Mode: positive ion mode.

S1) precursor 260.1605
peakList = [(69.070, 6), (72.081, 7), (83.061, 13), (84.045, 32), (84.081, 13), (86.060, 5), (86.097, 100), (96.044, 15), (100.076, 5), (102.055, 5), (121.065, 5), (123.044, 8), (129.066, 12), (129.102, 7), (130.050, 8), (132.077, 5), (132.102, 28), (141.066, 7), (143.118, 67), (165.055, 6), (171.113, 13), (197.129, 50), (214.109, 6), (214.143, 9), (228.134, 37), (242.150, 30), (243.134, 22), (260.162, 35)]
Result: Likely formula C11H21N3O4 ([M+H]+, ion C11H22N3O4+). Class: Carboxylic acids and derivatives. Confidence 0.97. Eluted at 32 s.
Assigned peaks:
  69.070 C5H9+
  72.081 C4H10N+
  83.061 C4H7N2+
  84.045 C4H6NO+
  84.081 C5H10N+
  86.060 C4H8NO+
  86.097 C5H12N+
  96.044 C5H6NO+
  100.076 C5H10NO+
  102.055 C4H8NO2+
  121.065 C8H9O+
  123.044 C7H7O2+
  129.066 C5H9N2O2+
  129.102 C6H13N2O+
  130.050 C5H8NO3+
  132.077 C4H10N3O2+
  132.102 C6H14NO2+
  141.066 C6H9N2O2+
  143.118 C7H15N2O+
  171.113 C8H15N2O2+ loss of C3H7NO2
  197.129 C10H17N2O2+ loss of CH5NO2
  228.134 C10H18N3O3+ loss of CH4O
  242.150 C11H20N3O3+ loss of H2O
  243.134 C11H19N2O4+ loss of NH3
  260.162 C11H22N3O4+ (precursor)
Ranked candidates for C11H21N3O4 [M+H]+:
  Gln-Ile, CCC(C)C(NC(=O)C(N)CCC(N)=O)C(=O)O: 7%
  Gln-Leu, CC(C)CC(NC(=O)C(N)CCC(N)=O)C(=O)O: 6%
  none of these: 87%

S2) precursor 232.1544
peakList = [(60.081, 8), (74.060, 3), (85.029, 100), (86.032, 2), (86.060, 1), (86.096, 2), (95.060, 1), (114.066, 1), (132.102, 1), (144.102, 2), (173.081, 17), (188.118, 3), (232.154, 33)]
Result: Fragments are those of a acylcarnitine. Mass fits CAR 4:0, C11H21NO4, as [M+H]+. Eluted at 32 s.
Assigned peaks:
  60.081 C3H10N+
  85.029 C4H5O2+
  173.081 C8H13O4+ loss of C3H9N
  232.154 C11H22NO4+ (precursor)

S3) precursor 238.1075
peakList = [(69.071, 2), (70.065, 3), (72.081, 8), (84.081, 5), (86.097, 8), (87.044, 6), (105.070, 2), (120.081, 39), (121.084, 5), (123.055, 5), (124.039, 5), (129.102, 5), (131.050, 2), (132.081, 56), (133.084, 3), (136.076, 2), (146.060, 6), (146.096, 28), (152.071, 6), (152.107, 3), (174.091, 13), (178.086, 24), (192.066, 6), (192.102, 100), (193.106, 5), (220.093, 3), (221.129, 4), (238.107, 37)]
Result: Likely formula C12H15NO4 ([M+H]+, ion C12H16NO4+). Class: Carboxylic acids and derivatives. Confidence 0.98. Eluted at 33 s.
Assigned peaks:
  72.081 C4H10N+
  84.081 C5H10N+
  86.097 C5H12N+
  87.044 C4H7O2+
  120.081 C8H10N+
  124.039 C6H6NO2+
  132.081 C9H10N+
  146.060 C9H8NO+ loss of C3H8O3
  146.096 C10H12N+ loss of C2H4O4
  152.071 C8H10NO2+ loss of C4H6O2
  174.091 C11H12NO+ loss of CH2O2 + H2O
  178.086 C10H12NO2+ loss of C2H4O2
  192.066 C10H10NO3+ loss of C2H6O
  192.102 C11H14NO2+ loss of CH2O2
  238.107 C12H16NO4+ (precursor)
Ranked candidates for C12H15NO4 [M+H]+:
  2-[(2-methoxyacetyl)amino]-3-phenylpropanoic acid, COCC(=O)NC(Cc1ccccc1)C(=O)O: 10%
  2-(2-carboxyethylamino)-3-phenylpropanoic acid, O=C(O)CCNC(Cc1ccccc1)C(=O)O (in silico): 5%
  none of these: 85%

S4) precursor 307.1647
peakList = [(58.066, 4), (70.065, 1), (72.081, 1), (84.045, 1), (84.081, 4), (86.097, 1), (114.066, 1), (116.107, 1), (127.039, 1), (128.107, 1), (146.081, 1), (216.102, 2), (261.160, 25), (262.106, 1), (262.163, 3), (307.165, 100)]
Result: Best ion formula, uncertain: C16H23N2O4+. Another ion of the same compound would help confirm this. Confidence 0.75. Eluted at 34 s.
Assigned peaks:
  58.066 C3H8N+
  84.081 C5H10N+
  86.097 C5H12N+
  128.107 C7H14NO+
  146.081 C6H12NO3+
  216.102 C13H14NO2+ loss of C3H9NO2
  261.160 C15H21N2O2+ loss of CH2O2
  307.165 C16H23N2O4+ (precursor)

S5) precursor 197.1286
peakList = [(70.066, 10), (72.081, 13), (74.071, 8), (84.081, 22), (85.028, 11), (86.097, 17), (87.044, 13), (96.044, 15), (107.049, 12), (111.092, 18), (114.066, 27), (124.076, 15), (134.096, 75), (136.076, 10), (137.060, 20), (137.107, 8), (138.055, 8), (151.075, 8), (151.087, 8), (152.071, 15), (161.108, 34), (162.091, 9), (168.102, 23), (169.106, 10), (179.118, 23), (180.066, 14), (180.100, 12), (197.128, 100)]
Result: Ion formula C10H17N2O2+; adduct and structure open. Confidence 0.98. Eluted at 35 s.
Assigned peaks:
  70.066 C4H8N+
  72.081 C4H10N+
  84.081 C5H10N+
  85.028 C4H5O2+
  86.097 C5H12N+
  87.044 C4H7O2+
  96.044 C5H6NO+
  107.049 C7H7O+ loss of C3H10N2O
  111.092 C6H11N2+ loss of C4H6O2
  124.076 C7H10NO+ loss of C3H7NO
  134.096 C9H12N+ loss of CH5NO2
  136.076 C8H10NO+ loss of C2H7NO
  137.060 C8H9O2+ loss of C2H8N2
  137.107 C8H13N2+ loss of C2H4O2
  138.055 C7H8NO2+ loss of C3H9N
  151.075 C9H11O2+ loss of CH6N2
  151.087 C8H11N2O+ loss of C2H6O
  152.071 C8H10NO2+ loss of C2H7N
  161.108 C10H13N2+ loss of 2 H2O
  162.091 C10H12NO+ loss of H2O + NH3
  168.102 C9H14NO2+ loss of CH3N
  179.118 C10H15N2O+ loss of H2O
  197.128 C10H17N2O2+ (precursor)
Ranked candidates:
  N-Methylphenylalanine, CNC(Cc1ccccc1)C(=O)O as [M+NH4]+: 9%
  Salsolinol, CC1NCCc2cc(O)c(O)cc21 as [M+NH4]+: 8%
  Amyclenomycin, NC1C=CC(CCC(N)C(=O)O)C=C1 as [M+H]+: 7%
  none of these: 76%

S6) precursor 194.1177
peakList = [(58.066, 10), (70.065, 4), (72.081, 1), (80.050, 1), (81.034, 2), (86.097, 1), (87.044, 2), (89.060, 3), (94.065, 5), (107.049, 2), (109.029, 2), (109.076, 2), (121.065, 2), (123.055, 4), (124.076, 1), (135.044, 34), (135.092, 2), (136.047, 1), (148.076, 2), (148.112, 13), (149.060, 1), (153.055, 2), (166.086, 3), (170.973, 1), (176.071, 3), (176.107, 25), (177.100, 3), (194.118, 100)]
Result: Ion formula C11H16NO2+; adduct and structure open. Confidence 0.98. Eluted at 36 s.
Assigned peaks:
  58.066 C3H8N+
  70.065 C4H8N+
  72.081 C4H10N+
  80.050 C5H6N+
  81.034 C5H5O+
  87.044 C4H7O2+
  94.065 C6H8N+
  107.049 C7H7O+ loss of C4H9NO
  109.029 C6H5O2+ loss of C5H11N
  121.065 C8H9O+ loss of C3H7NO
  135.044 C8H7O2+ loss of C3H9N
  148.076 C9H10NO+ loss of C2H6O
  148.112 C10H14N+ loss of CH2O2
  166.086 C9H12NO2+ loss of C2H4
  176.107 C11H14NO+ loss of H2O
  194.118 C11H16NO2+ (precursor)

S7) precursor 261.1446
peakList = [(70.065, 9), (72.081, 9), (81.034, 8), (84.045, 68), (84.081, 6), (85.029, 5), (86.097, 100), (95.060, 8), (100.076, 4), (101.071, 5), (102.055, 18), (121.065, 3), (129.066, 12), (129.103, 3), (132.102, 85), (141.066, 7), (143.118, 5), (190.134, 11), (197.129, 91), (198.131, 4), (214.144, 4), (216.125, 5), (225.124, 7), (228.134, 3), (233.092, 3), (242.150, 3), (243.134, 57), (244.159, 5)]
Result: Likely formula C11H20N2O5 ([M+H]+, ion C11H21N2O5+). Class: Carboxylic acids and derivatives. Confidence 0.96. Eluted at 36 s.
Assigned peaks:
  70.065 C4H8N+
  72.081 C4H10N+
  81.034 C5H5O+
  84.045 C4H6NO+
  84.081 C5H10N+
  85.029 C4H5O2+
  86.097 C5H12N+
  95.060 C5H7N2+
  100.076 C5H10NO+
  101.071 C4H9N2O+
  102.055 C4H8NO2+
  129.066 C5H9N2O2+
  132.102 C6H14NO2+
  141.066 C6H9N2O2+
  143.118 C7H15N2O+
  197.129 C10H17N2O2+ loss of CH2O2 + H2O
  225.124 C11H17N2O3+ loss of 2 H2O
  243.134 C11H19N2O4+ loss of H2O
Ranked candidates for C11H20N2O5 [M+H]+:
  glutamylisoleucine, CCC(C)C(NC(=O)C(N)CCC(=O)O)C(=O)O: 43%
  Glu-Leu, CC(C)CC(NC(=O)C(N)CCC(=O)O)C(=O)O: 3%
  gamma-Glu-Ile, CCC(C)C(NC(=O)CCC(N)C(=O)O)C(=O)O: 3%
  none of these: 51%

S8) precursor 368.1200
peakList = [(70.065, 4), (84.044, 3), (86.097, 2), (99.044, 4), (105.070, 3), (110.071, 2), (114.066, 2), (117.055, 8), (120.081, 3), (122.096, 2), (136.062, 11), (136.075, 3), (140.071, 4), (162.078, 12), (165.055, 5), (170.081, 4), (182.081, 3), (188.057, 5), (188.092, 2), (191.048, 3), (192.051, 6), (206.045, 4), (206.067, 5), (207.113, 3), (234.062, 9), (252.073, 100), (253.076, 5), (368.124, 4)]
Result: Likely formula C14H17N5O7 ([M+H]+, ion C14H18N5O7+). Class: Purine nucleosides. Confidence 0.97. Eluted at 37 s.
Assigned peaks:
  70.065 C4H8N+
  117.055 C5H9O3+
  136.062 C5H6N5+
  140.071 C7H10NO2+
  162.078 C7H8N5+
  165.055 C9H9O3+
  188.057 C8H6N5O+
  206.067 C8H8N5O2+
  234.062 C9H8N5O3+
  252.073 C9H10N5O4+
  368.124 C14H18N5O7+ (precursor)
Ranked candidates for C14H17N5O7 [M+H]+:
  O=C(O)CC(Nc1ncnc2c1ncn2C1CC(O)C(CO)O1)C(=O)O (in silico): 21%
  none of these: 79%

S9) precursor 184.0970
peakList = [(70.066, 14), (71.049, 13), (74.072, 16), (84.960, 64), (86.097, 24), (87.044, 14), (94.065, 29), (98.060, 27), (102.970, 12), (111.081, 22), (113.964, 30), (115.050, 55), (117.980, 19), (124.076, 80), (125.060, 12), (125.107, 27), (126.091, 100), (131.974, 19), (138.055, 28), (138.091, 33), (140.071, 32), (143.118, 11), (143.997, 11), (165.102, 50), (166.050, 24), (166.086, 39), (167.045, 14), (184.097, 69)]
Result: Ion formula C9H14NO3+; adduct and structure open. Confidence 0.97. Eluted at 38 s.
Assigned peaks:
  70.066 C4H8N+
  71.049 C4H7O+
  86.097 C5H12N+ loss of C4H2O3
  87.044 C4H7O2+ loss of C5H7NO
  94.065 C6H8N+ loss of C3H6O3
  98.060 C5H8NO+ loss of C4H6O2
  111.081 C7H11O+ loss of C2H3NO2
  124.076 C7H10NO+ loss of C2H4O2
  125.060 C7H9O2+ loss of C2H5NO
  126.091 C7H12NO+ loss of C2H2O2
  138.055 C7H8NO2+ loss of C2H6O
  138.091 C8H12NO+ loss of CH2O2
  140.071 C7H10NO2+ loss of C2H4O
  166.086 C9H12NO2+ loss of H2O
  184.097 C9H14NO3+ (precursor)

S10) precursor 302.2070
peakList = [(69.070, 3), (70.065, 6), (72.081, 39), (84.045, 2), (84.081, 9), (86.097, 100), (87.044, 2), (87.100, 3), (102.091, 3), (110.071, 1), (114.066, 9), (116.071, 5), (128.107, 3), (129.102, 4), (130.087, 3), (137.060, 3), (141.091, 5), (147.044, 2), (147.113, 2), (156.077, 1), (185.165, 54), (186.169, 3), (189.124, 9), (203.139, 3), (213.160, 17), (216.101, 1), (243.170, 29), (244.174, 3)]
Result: Best ion formula, uncertain: C14H28N3O4+. Confidence 0.63. Eluted at 40 s.
Assigned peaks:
  70.065 C4H8N+
  72.081 C4H10N+
  84.081 C5H10N+
  86.097 C5H12N+
  114.066 C4H8N3O+
  116.071 C5H10NO2+
  129.102 C6H13N2O+
  141.091 C8H13O2+
  185.165 C10H21N2O+
  189.124 C8H17N2O3+
  213.160 C11H21N2O2+ loss of C3H7NO2
  243.170 C12H23N2O3+ loss of C2H5NO
Ranked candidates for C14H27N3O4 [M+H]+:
  Leu-Val-Ala, CC(C)CC(N)C(=O)NC(C(=O)NC(C)C(=O)O)C(C)C: 9%
  Leu-Ala-Val, CC(C)CC(N)C(=O)NC(C)C(=O)NC(C(=O)O)C(C)C: 8%
  Ile-Val-Ala, CCC(C)C(N)C(=O)NC(C(=O)NC(C)C(=O)O)C(C)C: 6%
  Val-Leu-Ala, CC(C)CC(NC(=O)C(N)C(C)C)C(=O)NC(C)C(=O)O: 6%
  Val-Ile-Ala, CCC(C)C(NC(=O)C(N)C(C)C)C(=O)NC(C)C(=O)O: 6%
  none of these: 65%

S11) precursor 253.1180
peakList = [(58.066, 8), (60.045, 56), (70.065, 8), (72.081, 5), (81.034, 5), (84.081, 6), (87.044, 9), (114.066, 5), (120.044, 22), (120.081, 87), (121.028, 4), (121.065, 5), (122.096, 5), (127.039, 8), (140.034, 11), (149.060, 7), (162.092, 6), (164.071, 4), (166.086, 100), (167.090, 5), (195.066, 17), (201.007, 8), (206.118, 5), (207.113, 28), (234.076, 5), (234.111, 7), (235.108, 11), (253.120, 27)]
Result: Tentative: Ser-phe (C12H16N2O4, [M+H]+), NC(CO)C(=O)NC(Cc1ccccc1)C(=O)O, or a close isomer. (Organic acids and derivatives / Carboxylic acids and derivatives). Eluted at 42 s.
Assigned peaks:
  60.045 C2H6NO+
  70.065 C4H8N+
  72.081 C4H10N+
  84.081 C5H10N+
  120.081 C8H10N+
  149.060 C9H9O2+
  162.092 C10H12NO+ loss of C2H5NO3
  166.086 C9H12NO2+ loss of C3H5NO2
  207.113 C11H15N2O2+ loss of CH2O2
  235.108 C12H15N2O3+ loss of H2O
  253.120 C12H17N2O4+ (precursor)

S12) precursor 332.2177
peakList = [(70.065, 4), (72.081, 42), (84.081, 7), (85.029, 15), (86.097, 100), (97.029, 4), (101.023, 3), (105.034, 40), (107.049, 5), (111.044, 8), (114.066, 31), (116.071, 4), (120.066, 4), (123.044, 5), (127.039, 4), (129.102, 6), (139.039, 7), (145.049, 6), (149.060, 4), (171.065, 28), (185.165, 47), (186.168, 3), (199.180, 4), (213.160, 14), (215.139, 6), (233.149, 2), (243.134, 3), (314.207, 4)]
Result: Likely formula C15H29N3O5 ([M+H]+, ion C15H30N3O5+). Confidence 0.93. Eluted at 44 s.
Assigned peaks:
  70.065 C4H8N+
  72.081 C4H10N+
  84.081 C5H10N+
  85.029 C4H5O2+
  86.097 C5H12N+
  105.034 C7H5O+
  107.049 C7H7O+
  111.044 C6H7O2+
  114.066 C4H8N3O+
  120.066 C4H10NO3+
  123.044 C7H7O2+
  127.039 C6H7O3+
  129.102 C6H13N2O+
  139.039 C7H7O3+
  145.049 C6H9O4+
  171.065 C8H11O4+
  185.165 C10H21N2O+
  199.180 C11H23N2O+
  213.160 C11H21N2O2+
  215.139 C10H19N2O3+

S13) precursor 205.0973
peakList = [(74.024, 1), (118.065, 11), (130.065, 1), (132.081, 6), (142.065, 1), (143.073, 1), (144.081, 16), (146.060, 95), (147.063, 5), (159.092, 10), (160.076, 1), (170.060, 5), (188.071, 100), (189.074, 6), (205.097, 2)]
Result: Level 2: Tryptophan | C11H12N2O2 | [M+H]+ | NC(Cc1c[nH]c2ccccc12)C(=O)O The spectrum does not separate it from O=C(O)CNCc1c[nH]c2ccccc12. Compound class: Organoheterocyclic compounds > Indoles and derivatives. Eluted at 44 s.
Assigned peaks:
  74.024 C2H4NO2+
  118.065 C8H8N+ loss of C3H5NO2
  130.065 C9H8N+ loss of C2H5NO2
  132.081 C9H10N+ loss of C2H3NO2
  142.065 C10H8N+ loss of CH5NO2
  144.081 C10H10N+ loss of CH3NO2
  146.060 C9H8NO+ loss of C2H5NO
  159.092 C10H11N2+ loss of CH2O2
  160.076 C10H10NO+ loss of CH3NO
  170.060 C11H8NO+ loss of H2O + NH3
  188.071 C11H10NO2+ loss of NH3
  205.097 C11H13N2O2+ (precursor)

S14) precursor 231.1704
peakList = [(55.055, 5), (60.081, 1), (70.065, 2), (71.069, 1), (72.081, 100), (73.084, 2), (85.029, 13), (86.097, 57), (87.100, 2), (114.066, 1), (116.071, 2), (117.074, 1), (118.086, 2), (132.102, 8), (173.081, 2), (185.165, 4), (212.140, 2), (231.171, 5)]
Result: ValylIsoleucine, C11H22N2O3, [M+H]+, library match (level 2). SMILES CCC(C)C(NC(=O)C(N)C(C)C)C(=O)O No standard was run, so an isomer is possible. Belongs to Organic acids and derivatives / Carboxylic acids and derivatives. Eluted at 45 s.
Assigned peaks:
  55.055 C4H7+
  70.065 C4H8N+
  72.081 C4H10N+
  86.097 C5H12N+
  116.071 C5H10NO2+
  132.102 C6H14NO2+ loss of C5H9NO
  185.165 C10H21N2O+ loss of CH2O2
  231.171 C11H23N2O3+ (precursor)

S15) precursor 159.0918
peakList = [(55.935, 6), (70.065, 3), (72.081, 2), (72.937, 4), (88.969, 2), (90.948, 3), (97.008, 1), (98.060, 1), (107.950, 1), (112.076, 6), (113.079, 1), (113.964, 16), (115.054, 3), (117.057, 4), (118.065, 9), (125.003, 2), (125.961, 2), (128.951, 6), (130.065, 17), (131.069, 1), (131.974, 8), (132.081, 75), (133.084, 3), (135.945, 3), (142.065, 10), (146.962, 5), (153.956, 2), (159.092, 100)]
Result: Ion formula C10H11N2+; adduct and structure open. Confidence 0.96. Eluted at 46 s.
Assigned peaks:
  70.065 C4H8N+ loss of C6H3N
  115.054 C9H7+ loss of CH4N2
  118.065 C8H8N+ loss of C2H3N
  130.065 C9H8N+ loss of CH3N
  132.081 C9H10N+ loss of HCN
  142.065 C10H8N+ loss of NH3
  159.092 C10H11N2+ (precursor)

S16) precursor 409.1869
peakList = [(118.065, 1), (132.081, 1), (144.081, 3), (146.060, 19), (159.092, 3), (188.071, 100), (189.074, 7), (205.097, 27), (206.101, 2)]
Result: Ion formula C22H25N4O4+; adduct and structure open. Class: Indoles and derivatives. Confidence 0.99. Eluted at 47 s.
Assigned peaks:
  146.060 C9H8NO+
  188.071 C11H10NO2+
  205.097 C11H13N2O2+
Ranked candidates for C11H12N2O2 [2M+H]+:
  Tryptophan, NC(Cc1c[nH]c2ccccc12)C(=O)O: 30%
  none of these: 70%

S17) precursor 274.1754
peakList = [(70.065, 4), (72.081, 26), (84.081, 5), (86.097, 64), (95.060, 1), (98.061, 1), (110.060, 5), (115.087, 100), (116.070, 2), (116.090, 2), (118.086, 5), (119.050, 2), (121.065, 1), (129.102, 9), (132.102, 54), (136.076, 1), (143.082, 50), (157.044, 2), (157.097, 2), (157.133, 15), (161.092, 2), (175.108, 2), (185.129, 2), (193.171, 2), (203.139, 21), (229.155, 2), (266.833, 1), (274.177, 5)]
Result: Likely formula C12H23N3O4 ([M+H]+, ion C12H24N3O4+). Confidence 0.98. Eluted at 50 s.
Assigned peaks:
  70.065 C4H8N+
  72.081 C4H10N+
  84.081 C5H10N+
  86.097 C5H12N+
  110.060 C6H8NO+
  115.087 C5H11N2O+
  118.086 C5H12NO2+
  129.102 C6H13N2O+
  132.102 C6H14NO2+
  143.082 C6H11N2O2+
  157.133 C8H17N2O+
  203.139 C9H19N2O3+ loss of C3H5NO
  274.177 C12H24N3O4+ (precursor)

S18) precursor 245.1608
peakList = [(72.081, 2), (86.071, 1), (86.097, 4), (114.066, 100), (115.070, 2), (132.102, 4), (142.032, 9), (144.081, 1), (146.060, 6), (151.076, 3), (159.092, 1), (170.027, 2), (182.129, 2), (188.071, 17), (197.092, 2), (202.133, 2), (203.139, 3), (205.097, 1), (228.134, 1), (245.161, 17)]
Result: Likely formula C10H20N4O3 ([M+H]+, ion C10H21N4O3+). Class: Carboxylic acids and derivatives. Confidence 0.94. Eluted at 53 s.
Assigned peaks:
  114.066 C4H8N3O+
  132.102 C6H14NO2+
  245.161 C10H21N4O3+ (precursor)
Ranked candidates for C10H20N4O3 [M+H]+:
  CCC(C)C(NC(=O)CN(C)C(=N)N)C(=O)O: 10%
  CC(C)CC(NC(=O)CN(C)C(=N)N)C(=O)O: 10%
  none of these: 80%

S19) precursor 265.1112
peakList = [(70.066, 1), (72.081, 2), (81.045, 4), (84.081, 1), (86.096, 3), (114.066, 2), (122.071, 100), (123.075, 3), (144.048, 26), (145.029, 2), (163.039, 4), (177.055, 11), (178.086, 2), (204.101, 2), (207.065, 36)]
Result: Ion formula C12H17N4OS+; adduct and structure open. Class: Diazines. Confidence 0.98. Eluted at 57 s.
Assigned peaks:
  122.071 C6H8N3+
  144.048 C6H10NOS+

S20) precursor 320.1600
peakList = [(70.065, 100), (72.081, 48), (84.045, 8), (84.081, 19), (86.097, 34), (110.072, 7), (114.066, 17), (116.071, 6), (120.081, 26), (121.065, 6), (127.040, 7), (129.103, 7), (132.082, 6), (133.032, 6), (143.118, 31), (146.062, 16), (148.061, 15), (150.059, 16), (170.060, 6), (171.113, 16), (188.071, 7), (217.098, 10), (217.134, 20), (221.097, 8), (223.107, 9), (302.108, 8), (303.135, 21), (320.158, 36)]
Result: Best ion formula, uncertain: C16H22N3O4+. Another ion of the same compound would help confirm this. Confidence 0.75. Eluted at 59 s.
Assigned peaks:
  70.065 C4H8N+
  72.081 C4H10N+
  84.045 C4H6NO+
  84.081 C5H10N+
  86.097 C5H12N+
  110.072 C5H8N3+
  114.066 C4H8N3O+
  116.071 C5H10NO2+
  120.081 C8H10N+
  121.065 C8H9O+
  127.040 C6H7O3+
  129.103 C6H13N2O+
  132.082 C9H10N+
  143.118 C7H15N2O+
  148.061 C5H10NO4+
  170.060 C11H8NO+
  171.113 C8H15N2O2+
  188.071 C11H10NO2+
  217.098 C12H13N2O2+
  217.134 C13H17N2O+
  223.107 C11H15N2O3+ loss of C5H7NO
  303.135 C16H19N2O4+ loss of NH3
  320.158 C16H22N3O4+ (precursor)
